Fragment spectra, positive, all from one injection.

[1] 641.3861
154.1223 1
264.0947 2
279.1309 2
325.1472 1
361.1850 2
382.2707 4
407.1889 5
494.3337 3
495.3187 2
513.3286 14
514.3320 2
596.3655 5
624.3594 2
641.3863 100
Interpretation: Ion C33H54N4NaO7+, likely [M+Na]+ of C33H54N4O7; structure open. Observed at 407 s.
Peak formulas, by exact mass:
  m/z 154.1223 C9H16NO+
  m/z 264.0947 C10H15N3NaO4+
  m/z 279.1309 C12H20N2NaO4+
  m/z 325.1472 C12H22N4NaO5+
  m/z 407.1889 C17H28N4NaO6+
  m/z 494.3337 C28H45N3NaO3+
  m/z 596.3655 C32H51N3NaO6+
  m/z 624.3594 C33H51N3NaO7+
  m/z 641.3863 C33H54N4NaO7+ precursor

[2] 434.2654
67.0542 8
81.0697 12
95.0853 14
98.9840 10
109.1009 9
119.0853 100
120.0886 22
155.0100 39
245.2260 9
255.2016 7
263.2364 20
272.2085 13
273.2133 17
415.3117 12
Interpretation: Composition C26H37NNaO3+; not identified further. Another ion of the same compound would help confirm this. Observed at 407 s.
Peak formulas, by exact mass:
  m/z 67.0542 C5H7+
  m/z 81.0697 C6H9+
  m/z 95.0853 C7H11+
  m/z 109.1009 C8H13+
  m/z 119.0853 C9H11+
  m/z 245.2260 C18H29+
  m/z 263.2364 C18H31O+

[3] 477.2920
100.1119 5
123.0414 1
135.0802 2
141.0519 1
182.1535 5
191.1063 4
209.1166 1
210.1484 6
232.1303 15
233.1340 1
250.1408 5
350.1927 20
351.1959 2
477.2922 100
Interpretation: Ion C24H42N2NaO6+, likely [M+Na]+ of C24H42N2O6; structure open. Likely class: Peptidomimetics. Observed at 409 s.
Structure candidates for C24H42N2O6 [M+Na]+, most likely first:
  CCC(C)C1C(=O)OC(C(C)C)C(=O)N(C)C(C(C)CC)C(=O)OC(C(C)C)C(=O)N1C: 0.11
  something else: 0.89
Peak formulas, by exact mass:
  m/z 100.1119 C6H14N+
  m/z 123.0414 C5H8NaO2+
  m/z 135.0802 C9H11O+
  m/z 141.0519 C5H10NaO3+
  m/z 182.1535 C11H20NO+
  m/z 191.1063 C12H15O2+
  m/z 209.1166 C12H17O3+
  m/z 210.1484 C12H20NO2+
  m/z 232.1303 C12H19NNaO2+
  m/z 250.1408 C12H21NNaO3+
  m/z 350.1927 C17H29NNaO5+
  m/z 477.2922 C24H42N2NaO6+ precursor

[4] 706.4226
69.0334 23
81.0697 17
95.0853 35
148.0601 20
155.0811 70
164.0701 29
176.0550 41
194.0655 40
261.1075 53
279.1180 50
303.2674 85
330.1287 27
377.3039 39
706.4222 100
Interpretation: Ion C35H61N3NaO10+, likely [M+Na]+ of C35H61N3O10; structure open. Likely class: Peptidomimetics. Another ion of the same compound would help confirm this. Observed at 409 s.
Peak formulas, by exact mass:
  m/z 69.0334 C4H5O+
  m/z 81.0697 C6H9+
  m/z 95.0853 C7H11+
  m/z 148.0601 C5H10NO4+
  m/z 155.0811 C7H11N2O2+
  m/z 164.0701 C9H10NO2+
  m/z 176.0550 C6H10NO5+
  m/z 194.0655 C6H12NO6+
  m/z 261.1075 C10H17N2O6+
  m/z 279.1180 C10H19N2O7+
  m/z 303.2674 C21H35O+
  m/z 330.1287 C13H20N3O7+
  m/z 377.3039 C24H41O3+
  m/z 706.4222 C35H61N3NaO10+ precursor

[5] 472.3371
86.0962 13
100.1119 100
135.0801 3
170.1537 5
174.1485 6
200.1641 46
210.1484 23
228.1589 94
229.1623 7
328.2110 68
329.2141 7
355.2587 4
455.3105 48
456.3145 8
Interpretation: Composition C24H46N3O6+; not identified further. Likely class: Peptidomimetics. Observed at 410 s.
Peak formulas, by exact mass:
  m/z 86.0962 C5H12N+
  m/z 100.1119 C6H14N+
  m/z 170.1537 C10H20NO+
  m/z 174.1485 C9H20NO2+
  m/z 200.1641 C11H22NO2+
  m/z 210.1484 C12H20NO2+
  m/z 228.1589 C12H22NO3+
  m/z 328.2110 C17H30NO5+
  m/z 455.3105 C24H43N2O6+

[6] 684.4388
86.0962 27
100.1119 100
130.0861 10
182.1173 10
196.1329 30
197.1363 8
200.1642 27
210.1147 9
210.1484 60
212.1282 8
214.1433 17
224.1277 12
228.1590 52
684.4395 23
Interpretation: Ion C35H62N3O10+, likely [M+H]+ of C35H61N3O10; structure open. Likely class: Peptidomimetics. Observed at 410 s.
Peak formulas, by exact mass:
  m/z 86.0962 C5H12N+
  m/z 100.1119 C6H14N+
  m/z 130.0861 C6H12NO2+
  m/z 182.1173 C10H16NO2+
  m/z 196.1329 C11H18NO2+
  m/z 200.1642 C11H22NO2+
  m/z 210.1484 C12H20NO2+
  m/z 212.1282 C11H18NO3+
  m/z 214.1433 C11H20NO3+
  m/z 224.1277 C12H18NO3+
  m/z 228.1590 C12H22NO3+
  m/z 684.4395 C35H62N3O10+ precursor

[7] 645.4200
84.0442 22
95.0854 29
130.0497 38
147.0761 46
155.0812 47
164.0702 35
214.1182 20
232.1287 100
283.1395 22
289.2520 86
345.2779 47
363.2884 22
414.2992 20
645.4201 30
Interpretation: Ion C35H57N4O7+, likely [M+H]+ of C35H56N4O7; structure open. Likely class: Peptidomimetics. Observed at 411 s.
Structure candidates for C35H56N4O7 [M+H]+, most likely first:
  C=C1NC(=O)C(C)C(CCC(C)C(=O)C=CC(C)=CCCC(C)CCCCC)OC(=O)C(CCC(N)=O)NC(=O)C(C)CNC1=O (in silico): 0.18
  something else: 0.82
Peak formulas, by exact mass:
  m/z 84.0442 C4H6NO+
  m/z 95.0854 C7H11+
  m/z 130.0497 C5H8NO3+
  m/z 147.0761 C5H11N2O3+
  m/z 155.0812 C7H11N2O2+
  m/z 164.0702 C9H10NO2+
  m/z 214.1182 C9H16N3O3+
  m/z 232.1287 C9H18N3O4+
  m/z 283.1395 C12H19N4O4+
  m/z 289.2520 C20H33O+
  m/z 345.2779 C23H37O2+
  m/z 363.2884 C23H39O3+
  m/z 414.2992 C26H40NO3+
  m/z 645.4201 C35H57N4O7+ precursor

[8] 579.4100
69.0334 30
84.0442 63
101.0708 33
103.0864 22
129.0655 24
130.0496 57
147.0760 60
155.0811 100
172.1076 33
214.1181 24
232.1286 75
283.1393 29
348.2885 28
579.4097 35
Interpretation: Ion C31H55N4O6+, likely [M+H]+ of C31H54N4O6; structure open. Observed at 413 s.
Peak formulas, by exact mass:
  m/z 69.0334 C4H5O+
  m/z 84.0442 C4H6NO+
  m/z 101.0708 C4H9N2O+
  m/z 103.0864 C4H11N2O+
  m/z 129.0655 C5H9N2O2+
  m/z 130.0496 C5H8NO3+
  m/z 147.0760 C5H11N2O3+
  m/z 155.0811 C7H11N2O2+
  m/z 172.1076 C7H14N3O2+
  m/z 214.1181 C9H16N3O3+
  m/z 232.1286 C9H18N3O4+
  m/z 283.1393 C12H19N4O4+
  m/z 348.2885 C22H38NO2+
  m/z 579.4097 C31H55N4O6+ precursor

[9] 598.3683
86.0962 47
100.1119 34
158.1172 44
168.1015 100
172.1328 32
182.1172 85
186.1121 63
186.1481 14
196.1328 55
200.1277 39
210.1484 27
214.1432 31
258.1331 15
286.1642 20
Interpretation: Ion C30H52N3O9+, likely [M+H]+ of C30H51N3O9; structure open. Likely class: Peptidomimetics. Observed at 413 s.
Peak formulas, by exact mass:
  m/z 86.0962 C5H12N+
  m/z 100.1119 C6H14N+
  m/z 158.1172 C8H16NO2+
  m/z 168.1015 C9H14NO2+
  m/z 172.1328 C9H18NO2+
  m/z 182.1172 C10H16NO2+
  m/z 186.1121 C9H16NO3+
  m/z 186.1481 C10H20NO2+
  m/z 196.1328 C11H18NO2+
  m/z 200.1277 C10H18NO3+
  m/z 210.1484 C12H20NO2+
  m/z 214.1432 C11H20NO3+
  m/z 258.1331 C12H20NO5+
  m/z 286.1642 C14H24NO5+

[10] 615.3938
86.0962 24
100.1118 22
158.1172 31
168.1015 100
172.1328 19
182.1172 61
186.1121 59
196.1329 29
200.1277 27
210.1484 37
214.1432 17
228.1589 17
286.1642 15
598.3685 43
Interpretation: Ion C30H55N4O9+, likely [M+NH4]+ of C30H51N3O9; structure open. Likely class: Peptidomimetics. Observed at 414 s.
Peak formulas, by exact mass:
  m/z 86.0962 C5H12N+
  m/z 100.1118 C6H14N+
  m/z 158.1172 C8H16NO2+
  m/z 168.1015 C9H14NO2+
  m/z 172.1328 C9H18NO2+
  m/z 182.1172 C10H16NO2+
  m/z 186.1121 C9H16NO3+
  m/z 196.1329 C11H18NO2+
  m/z 200.1277 C10H18NO3+
  m/z 210.1484 C12H20NO2+
  m/z 214.1432 C11H20NO3+
  m/z 228.1589 C12H22NO3+
  m/z 286.1642 C14H24NO5+
  m/z 598.3685 C30H52N3O9+

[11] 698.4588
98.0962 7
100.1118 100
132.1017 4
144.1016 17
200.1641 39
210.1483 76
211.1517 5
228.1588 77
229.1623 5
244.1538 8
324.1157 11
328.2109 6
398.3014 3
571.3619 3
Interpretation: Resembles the [M+H]+ spectrum of Enniatin A (CCC(C)C1C(=O)OC(C(C)C)C(=O)N(C)C(C(C)CC)C(=O)OC(C(C)C)C(=O)N(C)C(C(C)CC)C(=O)OC(C(C)C)C(=O)N1C, m/z 682.4637); the precursor differs by +O. So [M+H]+ of C36H63N3O10. Reads as an extra oxygen (hydroxylated or oxidized form). The scaffold is a hypothesis. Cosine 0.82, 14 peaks. Observed at 415 s.
Peak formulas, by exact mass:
  m/z 98.0962 C6H12N+
  m/z 100.1118 C6H14N+
  m/z 200.1641 C11H22NO2+
  m/z 210.1483 C12H20NO2+
  m/z 228.1588 C12H22NO3+
  m/z 244.1538 C12H22NO4+
  m/z 328.2109 C17H30NO5+
  m/z 571.3619 C34H51O7+

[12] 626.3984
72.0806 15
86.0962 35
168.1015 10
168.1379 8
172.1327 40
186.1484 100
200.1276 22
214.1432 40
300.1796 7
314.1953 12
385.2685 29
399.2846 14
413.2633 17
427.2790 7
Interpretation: Ion C32H56N3O9+, likely [M+H]+ of C32H55N3O9; structure open. Likely class: Peptidomimetics. Observed at 418 s.
Peak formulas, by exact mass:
  m/z 72.0806 C4H10N+
  m/z 86.0962 C5H12N+
  m/z 168.1015 C9H14NO2+
  m/z 168.1379 C10H18NO+
  m/z 172.1327 C9H18NO2+
  m/z 186.1484 C10H20NO2+
  m/z 200.1276 C10H18NO3+
  m/z 214.1432 C11H20NO3+
  m/z 300.1796 C15H26NO5+
  m/z 314.1953 C16H28NO5+
  m/z 385.2685 C20H37N2O5+
  m/z 399.2846 C21H39N2O5+
  m/z 413.2633 C21H37N2O6+
  m/z 427.2790 C22H39N2O6+

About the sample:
Sample origin: Alternaria
MS platform: Q Exactive
This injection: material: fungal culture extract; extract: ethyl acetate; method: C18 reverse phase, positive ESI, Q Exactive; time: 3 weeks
Title: Chemical and Genetic Fungal Diversity
Tags: LCMS, ALTERNARIA
